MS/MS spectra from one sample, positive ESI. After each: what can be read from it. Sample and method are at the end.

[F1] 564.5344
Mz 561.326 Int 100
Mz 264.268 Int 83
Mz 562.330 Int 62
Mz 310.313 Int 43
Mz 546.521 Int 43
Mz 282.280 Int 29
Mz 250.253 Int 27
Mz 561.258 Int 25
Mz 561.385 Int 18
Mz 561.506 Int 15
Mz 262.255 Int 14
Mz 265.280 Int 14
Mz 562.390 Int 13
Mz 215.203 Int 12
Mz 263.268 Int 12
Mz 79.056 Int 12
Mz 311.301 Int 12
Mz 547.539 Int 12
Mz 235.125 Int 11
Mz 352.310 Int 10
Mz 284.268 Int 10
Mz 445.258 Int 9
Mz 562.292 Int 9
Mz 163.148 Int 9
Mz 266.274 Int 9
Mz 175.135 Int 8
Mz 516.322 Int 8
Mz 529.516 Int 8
Fragments are those of a ceramide. Mass fits Cer 36:2;O2, C36H69NO3, as [M+H]+. It comes off at 9.9 min.
Fragment ions: 546.521 C36H68NO2+ | 282.280 C18H36NO+ | 264.268 C18H34N+ | 250.253 C17H32N+ | 163.148 C12H19+

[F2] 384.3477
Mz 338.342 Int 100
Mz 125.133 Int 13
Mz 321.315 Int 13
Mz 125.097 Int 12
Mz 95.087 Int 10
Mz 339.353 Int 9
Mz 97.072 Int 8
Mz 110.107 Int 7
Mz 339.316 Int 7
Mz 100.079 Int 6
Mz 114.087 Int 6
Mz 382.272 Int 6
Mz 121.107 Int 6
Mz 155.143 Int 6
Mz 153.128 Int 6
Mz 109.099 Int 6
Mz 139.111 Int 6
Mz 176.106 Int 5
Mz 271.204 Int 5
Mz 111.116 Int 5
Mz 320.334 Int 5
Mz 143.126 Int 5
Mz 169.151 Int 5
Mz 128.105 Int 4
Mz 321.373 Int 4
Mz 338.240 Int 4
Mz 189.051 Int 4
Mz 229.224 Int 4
Ion formula C23H46NO3+; adduct and structure open. Confidence 0.99. It comes off at 7.7 min.
Fragment ions: 338.342 C22H44NO+ | 321.315 C22H41O+ | 155.143 C10H19O+ | 153.128 C10H17O+ | 139.111 C9H15O+ | 125.133 C9H17+ | 111.116 C8H15+

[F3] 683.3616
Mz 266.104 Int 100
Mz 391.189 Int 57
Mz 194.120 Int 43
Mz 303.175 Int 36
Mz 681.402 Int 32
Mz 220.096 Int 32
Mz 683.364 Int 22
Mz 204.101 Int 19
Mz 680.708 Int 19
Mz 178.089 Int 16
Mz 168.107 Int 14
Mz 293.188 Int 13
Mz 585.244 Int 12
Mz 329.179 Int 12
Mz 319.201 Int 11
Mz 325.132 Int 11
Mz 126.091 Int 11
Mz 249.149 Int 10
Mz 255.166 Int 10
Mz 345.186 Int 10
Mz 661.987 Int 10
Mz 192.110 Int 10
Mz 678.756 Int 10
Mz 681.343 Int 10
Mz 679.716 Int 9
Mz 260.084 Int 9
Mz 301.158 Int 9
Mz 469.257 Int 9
Formula only (level 4): C38H44F2N8O2, [M+H]+. It comes off at 4.1 min.
Fragment ions: 683.364 precursor | 469.257 C29H33N4O2+ | 329.179 C15H23F2N4O2+ | 319.201 C11H24FN8O2+ | 249.149 C13H18FN4+ | 194.120 C6H14F2N5+ | 178.089 C5H10F2N5+ | 126.091 C7H12NO+

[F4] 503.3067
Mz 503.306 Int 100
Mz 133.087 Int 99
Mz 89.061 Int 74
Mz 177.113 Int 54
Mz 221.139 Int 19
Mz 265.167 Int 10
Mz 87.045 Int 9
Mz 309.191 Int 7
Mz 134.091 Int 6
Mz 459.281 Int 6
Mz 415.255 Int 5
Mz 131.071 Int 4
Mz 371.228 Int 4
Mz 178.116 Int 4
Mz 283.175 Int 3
[M+H]+ of undecaethylene glycol (C22H46O12); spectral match. OCCOCCOCCOCCOCCOCCOCCOCCOCCOCCOCCO. Class: Organooxygen compounds. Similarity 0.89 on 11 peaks. It comes off at 2.8 min.
Fragment ions: 503.306 precursor | 459.281 C20H43O11+ | 283.175 C12H27O7+ | 89.061 C4H9O2+ | 87.045 C4H7O2+

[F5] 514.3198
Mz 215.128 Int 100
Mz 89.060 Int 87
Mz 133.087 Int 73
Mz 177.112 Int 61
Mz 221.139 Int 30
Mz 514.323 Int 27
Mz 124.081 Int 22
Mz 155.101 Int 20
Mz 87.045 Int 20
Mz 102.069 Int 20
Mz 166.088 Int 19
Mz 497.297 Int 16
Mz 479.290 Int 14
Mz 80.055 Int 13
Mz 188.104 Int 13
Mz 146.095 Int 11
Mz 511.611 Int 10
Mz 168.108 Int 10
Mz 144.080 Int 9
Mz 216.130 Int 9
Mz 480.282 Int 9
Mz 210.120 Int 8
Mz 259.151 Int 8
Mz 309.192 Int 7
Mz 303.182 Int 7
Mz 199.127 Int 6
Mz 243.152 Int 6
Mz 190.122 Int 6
Ion C23H48NO11+, likely [M+NH4]+ of C23H44O11; structure open. Confidence 0.91. It comes off at 3.8 min.
Fragment ions: 514.323 precursor | 497.297 C23H45O11+ | 480.282 C22H42NO10+ | 221.139 C10H21O5+ | 215.128 C11H19O4+ | 190.122 C12H16NO+ | 89.060 C4H9O2+ | 87.045 C4H7O2+
Possible structures for C23H44O11 [M+NH4]+ (probability): O=C(O)CCCCCCCC(=O)OCCOCCOCCOCCOCCOCCOCCO (in silico) (18%) | something else (82%)

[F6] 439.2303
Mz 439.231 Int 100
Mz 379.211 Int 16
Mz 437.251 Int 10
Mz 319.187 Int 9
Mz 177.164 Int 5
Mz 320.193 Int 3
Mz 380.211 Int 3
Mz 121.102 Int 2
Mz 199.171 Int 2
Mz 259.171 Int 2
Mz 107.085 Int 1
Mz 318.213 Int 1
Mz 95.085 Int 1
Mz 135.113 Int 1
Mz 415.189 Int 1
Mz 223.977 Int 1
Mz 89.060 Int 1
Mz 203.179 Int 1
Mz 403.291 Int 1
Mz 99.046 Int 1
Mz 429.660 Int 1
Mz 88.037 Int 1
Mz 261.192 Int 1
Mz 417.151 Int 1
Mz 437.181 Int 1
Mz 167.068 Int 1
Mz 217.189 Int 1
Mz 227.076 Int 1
Ion C21H36NaO8+, likely [M+Na]+ of C21H36O8; structure open. Class: Carboxylic acids and derivatives. Confidence 0.97. It comes off at 5.7 min.
Fragment ions: 439.231 precursor | 379.211 C21H31O6+ | 319.187 C17H28NaO4+ | 203.179 C15H23+ | 177.164 C13H21+ | 107.085 C8H11+ | 95.085 C7H11+ | 89.060 C4H9O2+

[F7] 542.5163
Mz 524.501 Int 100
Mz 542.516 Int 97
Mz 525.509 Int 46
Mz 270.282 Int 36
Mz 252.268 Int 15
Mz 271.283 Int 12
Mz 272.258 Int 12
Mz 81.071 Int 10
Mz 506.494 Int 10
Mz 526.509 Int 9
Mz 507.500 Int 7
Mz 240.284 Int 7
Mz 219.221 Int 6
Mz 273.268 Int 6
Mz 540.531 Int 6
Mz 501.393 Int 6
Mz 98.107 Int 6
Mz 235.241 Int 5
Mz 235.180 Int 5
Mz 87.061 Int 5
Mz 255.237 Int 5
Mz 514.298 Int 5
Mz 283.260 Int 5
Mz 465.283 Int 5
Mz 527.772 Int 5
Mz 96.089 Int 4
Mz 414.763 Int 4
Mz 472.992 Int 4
Ion C33H68NO4+, likely [M+H]+ of C33H67NO4; structure open. Class: Sphingolipids. Confidence 0.94. It comes off at 9.4 min.
Fragment ions: 542.516 precursor | 524.501 C33H66NO3+ | 506.494 C33H64NO2+ | 272.258 C16H34NO2+ | 252.268 C17H34N+ | 235.241 C17H31+ | 81.071 C6H9+

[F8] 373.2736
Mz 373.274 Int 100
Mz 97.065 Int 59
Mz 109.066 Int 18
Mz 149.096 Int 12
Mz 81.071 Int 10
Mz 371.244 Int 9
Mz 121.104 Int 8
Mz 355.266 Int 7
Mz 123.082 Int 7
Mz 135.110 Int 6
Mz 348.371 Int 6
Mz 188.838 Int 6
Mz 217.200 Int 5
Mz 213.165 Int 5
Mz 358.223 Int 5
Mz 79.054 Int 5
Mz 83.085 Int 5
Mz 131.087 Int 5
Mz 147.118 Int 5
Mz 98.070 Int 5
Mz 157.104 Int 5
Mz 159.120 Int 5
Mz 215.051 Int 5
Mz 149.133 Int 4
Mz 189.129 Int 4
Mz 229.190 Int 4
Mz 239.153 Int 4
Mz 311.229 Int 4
Ion formula C24H37O3+; adduct and structure open. Class: Steroids and steroid derivatives. Confidence 0.99. It comes off at 6.0 min.
Fragment ions: 373.274 precursor | 149.133 C11H17+ | 149.096 C10H13O+ | 97.065 C6H9O+ | 83.085 C6H11+ | 81.071 C6H9+ | 79.054 C6H7+
Possible structures for C24H36O3 [M+H]+ (probability): CC(=O)OCC(C)C1CCC2C3CCC4=CC(=O)CCC4(C)C3CCC12C (9%) | CC(C)OCC(=O)C1CCC2C3CCC4=CC(=O)CCC4(C)C3CCC12C (5%) | CCC(OC(C)=O)C1CCC2C3CCC4=CC(=O)CCC4(C)C3CCC12C (5%) | CC(C1OCCO1)C1CCC2C3CCC4=CC(=O)CCC4(C)C3CCC12C (4%) | COC(=O)CC(C)C1CCC2C3CCC4=CC(=O)CCC4(C)C3CCC12C (3%) | something else (74%)

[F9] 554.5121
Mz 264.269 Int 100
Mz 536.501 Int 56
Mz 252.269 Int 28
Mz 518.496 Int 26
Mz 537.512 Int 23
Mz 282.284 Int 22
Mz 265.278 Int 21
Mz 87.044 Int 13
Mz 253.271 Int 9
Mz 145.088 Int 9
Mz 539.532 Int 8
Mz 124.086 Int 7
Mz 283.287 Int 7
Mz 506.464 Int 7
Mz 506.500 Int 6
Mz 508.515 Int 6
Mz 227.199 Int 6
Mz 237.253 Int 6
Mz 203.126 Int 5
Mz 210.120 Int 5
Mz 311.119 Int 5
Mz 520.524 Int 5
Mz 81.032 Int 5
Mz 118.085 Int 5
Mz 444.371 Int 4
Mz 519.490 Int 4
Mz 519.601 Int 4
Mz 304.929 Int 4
Ion C34H68NO4+, likely [M+H]+ of C34H67NO4; structure open. Class: Organooxygen compounds. Confidence 0.94. It comes off at 9.5 min.
Fragment ions: 536.501 C34H66NO3+ | 264.269 C18H34N+ | 252.269 C17H34N+ | 227.199 C14H27O2+ | 203.126 C10H19O4+ | 87.044 C4H7O2+

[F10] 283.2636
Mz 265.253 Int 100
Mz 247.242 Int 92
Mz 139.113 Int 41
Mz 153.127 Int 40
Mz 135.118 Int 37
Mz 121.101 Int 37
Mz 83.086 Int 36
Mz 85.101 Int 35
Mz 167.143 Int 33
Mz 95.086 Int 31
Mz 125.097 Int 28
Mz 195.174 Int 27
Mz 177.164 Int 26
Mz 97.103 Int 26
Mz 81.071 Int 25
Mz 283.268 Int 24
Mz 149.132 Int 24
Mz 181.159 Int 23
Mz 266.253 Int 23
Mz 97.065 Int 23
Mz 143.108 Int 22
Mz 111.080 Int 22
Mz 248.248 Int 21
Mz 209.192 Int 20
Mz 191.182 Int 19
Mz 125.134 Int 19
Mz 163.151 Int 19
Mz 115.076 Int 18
Ion formula C18H35O2+; adduct and structure open. Confidence 1.00. It comes off at 6.4 min.
Fragment ions: 265.253 C18H33O+ | 247.242 C18H31+ | 195.174 C13H23O+ | 181.159 C12H21O+ | 167.143 C11H19O+ | 153.127 C10H17O+ | 149.132 C11H17+ | 135.118 C10H15+ | 125.097 C8H13O+ | 121.101 C9H13+ | 111.080 C7H11O+ | 97.065 C6H9O+ | 95.086 C7H11+ | 85.101 C6H13+

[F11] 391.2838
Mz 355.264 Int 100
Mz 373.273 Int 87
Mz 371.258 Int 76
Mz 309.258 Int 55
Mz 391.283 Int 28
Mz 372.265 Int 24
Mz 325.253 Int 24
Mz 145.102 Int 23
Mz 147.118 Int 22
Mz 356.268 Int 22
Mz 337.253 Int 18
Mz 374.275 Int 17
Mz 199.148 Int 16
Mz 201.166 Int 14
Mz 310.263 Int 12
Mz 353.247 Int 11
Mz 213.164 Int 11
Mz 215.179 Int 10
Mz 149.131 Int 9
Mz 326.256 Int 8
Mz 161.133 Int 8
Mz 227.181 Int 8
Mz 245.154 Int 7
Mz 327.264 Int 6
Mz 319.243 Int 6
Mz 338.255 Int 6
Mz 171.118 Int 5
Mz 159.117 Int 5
Formula C24H38O4, ion [M+H]+. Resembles 12-Ketolithocholic acid (CC(CCC(=O)O)C1CCC2C3CCC4CC(O)CCC4(C)C3CC(=O)C12C) but not peak for peak; possibly an isomer. Class: Lipids and lipid-like molecules / Steroids and steroid derivatives. It comes off at 5.1 min.
Fragment ions: 391.283 precursor | 373.273 C24H37O3+ | 355.264 C24H35O2+ | 337.253 C24H33O+ | 319.243 C24H31+ | 309.258 C23H33+ | 245.154 C16H21O2+ | 215.179 C16H23+ | 213.164 C16H21+ | 199.148 C15H19+ | 161.133 C12H17+ | 159.117 C12H15+

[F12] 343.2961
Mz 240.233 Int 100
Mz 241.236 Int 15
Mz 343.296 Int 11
Ion formula C19H39N2O3+; adduct and structure open. Class: Carboxylic acids and derivatives. Confidence 1.00. It comes off at 4.6 min.
Fragment ions: 343.296 precursor | 240.233 C15H30NO+

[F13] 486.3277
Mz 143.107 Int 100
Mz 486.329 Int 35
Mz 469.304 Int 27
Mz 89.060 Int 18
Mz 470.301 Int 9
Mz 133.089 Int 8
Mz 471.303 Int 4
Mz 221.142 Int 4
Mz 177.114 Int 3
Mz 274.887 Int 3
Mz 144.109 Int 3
Ion C22H48NO10+, likely [M+NH4]+ of C22H44O10; structure open. Confidence 0.96. It comes off at 4.3 min.
Fragment ions: 486.329 precursor | 143.107 C8H15O2+ | 89.060 C4H9O2+
Possible structures for C22H44O10 [M+NH4]+ (probability): CCCCCC(=O)OCCOCCOCCOCCOCCOCCOCCOCCO (45%) | something else (55%)

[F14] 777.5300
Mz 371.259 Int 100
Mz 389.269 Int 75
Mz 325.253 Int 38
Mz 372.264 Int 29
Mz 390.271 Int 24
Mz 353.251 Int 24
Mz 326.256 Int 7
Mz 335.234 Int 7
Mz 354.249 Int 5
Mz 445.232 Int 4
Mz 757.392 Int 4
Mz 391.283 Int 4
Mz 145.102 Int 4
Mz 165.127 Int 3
Ion formula C48H73O8+; adduct and structure open. Class: Steroids and steroid derivatives. Confidence 1.00. It comes off at 5.1 min.
Fragment ions: 389.269 C24H37O4+ | 371.259 C24H35O3+ | 353.251 C17H37O7+ | 325.253 C23H33O+

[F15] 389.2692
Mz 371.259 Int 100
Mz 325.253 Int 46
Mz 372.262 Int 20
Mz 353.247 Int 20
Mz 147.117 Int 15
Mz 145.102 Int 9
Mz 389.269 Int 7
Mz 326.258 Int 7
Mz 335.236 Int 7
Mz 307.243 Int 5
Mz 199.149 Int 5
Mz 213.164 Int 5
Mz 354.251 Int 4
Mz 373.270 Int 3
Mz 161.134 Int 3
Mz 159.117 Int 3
Ion formula C24H37O4+; adduct and structure open. Class: Steroids and steroid derivatives. Confidence 1.00. It comes off at 5.1 min.
Fragment ions: 389.269 precursor | 371.259 C24H35O3+ | 353.247 C24H33O2+ | 335.236 C24H31O+ | 325.253 C23H33O+ | 307.243 C23H31+ | 213.164 C16H21+ | 147.117 C11H15+ | 145.102 C11H13+

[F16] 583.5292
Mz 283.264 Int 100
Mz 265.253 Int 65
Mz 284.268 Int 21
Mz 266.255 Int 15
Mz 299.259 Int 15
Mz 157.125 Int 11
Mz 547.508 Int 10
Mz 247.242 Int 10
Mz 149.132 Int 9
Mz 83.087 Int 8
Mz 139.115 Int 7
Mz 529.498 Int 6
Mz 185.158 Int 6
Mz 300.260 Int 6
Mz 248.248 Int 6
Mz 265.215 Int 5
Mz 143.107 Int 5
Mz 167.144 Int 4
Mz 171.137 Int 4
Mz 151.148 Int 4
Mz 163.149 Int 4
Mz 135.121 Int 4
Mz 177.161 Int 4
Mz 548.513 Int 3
Ion formula C36H71O5+; adduct and structure open. Class: Fatty Acyls. Confidence 0.99. It comes off at 9.5 min.
Fragment ions: 547.508 C36H67O3+ | 529.498 C36H65O2+ | 299.259 C18H35O3+ | 283.264 C18H35O2+ | 265.253 C18H33O+ | 265.215 C17H29O2+ | 247.242 C18H31+ | 171.137 C10H19O2+ | 167.144 C11H19O+ | 151.148 C11H19+ | 149.132 C11H17+ | 143.107 C8H15O2+

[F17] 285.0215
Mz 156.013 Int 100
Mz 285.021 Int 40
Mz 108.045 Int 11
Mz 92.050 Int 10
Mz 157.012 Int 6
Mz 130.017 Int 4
Sulfachloropyridazine, C10H9ClN4O2S, [M+H]+, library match (level 2). SMILES n1nc(Cl)ccc1NS(=O)(=O)c1ccc(N)cc1 Could also be Sulfaclozine (Nc1ccc(S(=O)(=O)Nc2cncc(Cl)n2)cc1). (Benzene and substituted derivatives). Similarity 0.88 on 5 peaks. It comes off at 2.8 min.
Fragment ions: 285.021 precursor | 130.017 C4H5ClN3+ | 92.050 C6H6N+

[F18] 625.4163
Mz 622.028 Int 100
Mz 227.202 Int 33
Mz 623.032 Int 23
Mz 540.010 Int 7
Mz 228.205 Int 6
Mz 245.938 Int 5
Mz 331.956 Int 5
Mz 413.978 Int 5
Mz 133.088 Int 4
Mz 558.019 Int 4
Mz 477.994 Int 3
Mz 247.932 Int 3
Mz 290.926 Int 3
Not annotated. It comes off at 6.7 min.

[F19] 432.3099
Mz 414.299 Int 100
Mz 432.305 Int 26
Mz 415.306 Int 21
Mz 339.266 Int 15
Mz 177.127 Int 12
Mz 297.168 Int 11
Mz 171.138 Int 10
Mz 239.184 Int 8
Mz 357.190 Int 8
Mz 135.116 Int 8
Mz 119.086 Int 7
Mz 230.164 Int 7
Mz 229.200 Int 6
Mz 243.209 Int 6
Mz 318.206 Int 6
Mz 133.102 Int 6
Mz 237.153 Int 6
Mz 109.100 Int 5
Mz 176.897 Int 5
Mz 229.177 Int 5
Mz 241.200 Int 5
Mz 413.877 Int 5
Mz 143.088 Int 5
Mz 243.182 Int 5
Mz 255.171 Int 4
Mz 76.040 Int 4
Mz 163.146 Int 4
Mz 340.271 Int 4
Ion formula C26H42NO4+; adduct and structure open. Confidence 1.00. It comes off at 4.5 min.
Fragment ions: 432.305 precursor | 415.306 C26H41NO3+• | 414.299 C26H40NO3+ | 339.266 C24H35O+ | 318.206 C19H28NO3+ | 243.209 C18H27+ | 177.127 C12H17O+ | 171.138 C10H19O2+ | 135.116 C10H15+ | 119.086 C9H11+ | 109.100 C8H13+ | 76.040 C2H6NO2+

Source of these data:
Sample origin: Homo sapiens
Mass spectrometer: maXis impact HD
Run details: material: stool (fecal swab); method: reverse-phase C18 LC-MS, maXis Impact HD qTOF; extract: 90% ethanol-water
Data set: American Gut Phase 1 - Metabolomics
